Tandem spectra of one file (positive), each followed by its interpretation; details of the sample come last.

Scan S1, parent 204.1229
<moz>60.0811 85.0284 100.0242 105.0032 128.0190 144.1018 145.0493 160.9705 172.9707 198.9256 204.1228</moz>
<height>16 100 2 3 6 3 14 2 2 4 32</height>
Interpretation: Composition C9H18NO4+; not identified further. Class: Carboxylic acids and derivatives. Elutes at 0.4 min.
Fragment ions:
- 60.0811 C3H10N+
- 85.0284 C4H5O2+
- 145.0493 C6H9O4+ (C3H9N lost)
- 204.1228 C9H18NO4+ (precursor)

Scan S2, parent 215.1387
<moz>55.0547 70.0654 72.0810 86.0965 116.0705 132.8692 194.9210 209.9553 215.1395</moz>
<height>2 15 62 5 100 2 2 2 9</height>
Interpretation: [M+H]+ of Valylproline (C10H18N2O3); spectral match. CC(C)C(N)C(=O)N1CCCC1C(=O)O. (Organic acids and derivatives / Carboxylic acids and derivatives). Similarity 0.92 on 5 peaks. Elutes at 0.5 min.
Fragment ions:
- 55.0547 C4H7+
- 70.0654 C4H8N+ pyrrolinium (proline/pyrrolidine immonium)
- 72.0810 C4H10N+ valine immonium
- 86.0965 C5H12N+
- 116.0705 C5H10NO2+ (*N1CCCC1C(=O)O)
- 215.1395 C10H19N2O3+ (precursor)

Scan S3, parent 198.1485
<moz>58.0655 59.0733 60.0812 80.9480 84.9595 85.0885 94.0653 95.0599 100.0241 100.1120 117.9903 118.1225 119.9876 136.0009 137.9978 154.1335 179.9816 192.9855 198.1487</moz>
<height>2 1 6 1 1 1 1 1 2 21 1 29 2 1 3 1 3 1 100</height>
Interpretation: Composition C11H20NO2+; not identified further. Elutes at 0.4 min.
Fragment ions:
- 58.0655 C3H8N+
- 60.0812 C3H10N+
- 100.1120 C6H14N+ (C5H6O2 lost)
- 118.1225 C6H16NO+ (C5H4O lost)
- 198.1487 C11H20NO2+ (precursor)

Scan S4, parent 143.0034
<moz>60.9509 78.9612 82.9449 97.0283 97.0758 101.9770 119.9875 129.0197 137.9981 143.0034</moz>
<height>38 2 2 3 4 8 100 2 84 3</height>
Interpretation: No confident match or formula. Elutes at 0.4 min.

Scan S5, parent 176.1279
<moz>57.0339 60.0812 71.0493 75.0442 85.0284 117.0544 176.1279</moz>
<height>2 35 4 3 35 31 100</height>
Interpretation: Composition C8H18NO3+; not identified further. Elutes at 0.3 min.
Fragment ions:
- 57.0339 C3H5O+
- 60.0812 C3H10N+
- 71.0493 C4H7O+
- 75.0442 C3H7O2+
- 85.0284 C4H5O2+ (C4H13NO lost)
- 117.0544 C5H9O3+ (C3H9N lost)
- 176.1279 C8H18NO3+ (precursor)

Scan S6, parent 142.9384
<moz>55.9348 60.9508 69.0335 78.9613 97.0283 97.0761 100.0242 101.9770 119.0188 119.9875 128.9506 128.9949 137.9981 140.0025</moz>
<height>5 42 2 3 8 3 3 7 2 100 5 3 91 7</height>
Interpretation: Not annotated. Elutes at 0.5 min.

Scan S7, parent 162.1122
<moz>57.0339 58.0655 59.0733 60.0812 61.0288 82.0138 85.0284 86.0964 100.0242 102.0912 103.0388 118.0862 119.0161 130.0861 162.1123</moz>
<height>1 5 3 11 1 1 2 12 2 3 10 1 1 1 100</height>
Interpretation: Composition C7H16NO3+; not identified further. Elutes at 0.3 min.
Fragment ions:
- 57.0339 C3H5O+
- 58.0655 C3H8N+
- 60.0812 C3H10N+
- 61.0288 C2H5O2+
- 85.0284 C4H5O2+ (C3H11NO lost)
- 86.0964 C5H12N+ (C2H4O3 lost)
- 102.0912 C5H12NO+ (C2H4O2 lost)
- 103.0388 C4H7O3+ (C3H9N lost)
- 118.0862 C5H12NO2+ (C2H4O lost)
- 130.0861 C6H12NO2+ (CH4O lost)
- 162.1123 C7H16NO3+ (precursor)

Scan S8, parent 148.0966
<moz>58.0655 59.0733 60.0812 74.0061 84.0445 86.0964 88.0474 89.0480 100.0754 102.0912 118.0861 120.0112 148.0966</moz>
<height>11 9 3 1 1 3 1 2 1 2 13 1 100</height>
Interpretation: Composition C6H14NO3+; not identified further. Class: Carboxylic acids and derivatives. Elutes at 0.3 min.
Fragment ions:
- 58.0655 C3H8N+ (C3H6O3 lost)
- 60.0812 C3H10N+ (C3H4O3 lost)
- 84.0445 C4H6NO+ (C2H8O2 lost)
- 86.0964 C5H12N+ (CH2O3 lost)
- 100.0754 C5H10NO+ (CH4O2 lost)
- 102.0912 C5H12NO+ (CH2O2 lost)
- 118.0861 C5H12NO2+ (CH2O lost)
- 148.0966 C6H14NO3+ (precursor)

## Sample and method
Source given for the study: environmental samples
Instrument: Q Exactive
Run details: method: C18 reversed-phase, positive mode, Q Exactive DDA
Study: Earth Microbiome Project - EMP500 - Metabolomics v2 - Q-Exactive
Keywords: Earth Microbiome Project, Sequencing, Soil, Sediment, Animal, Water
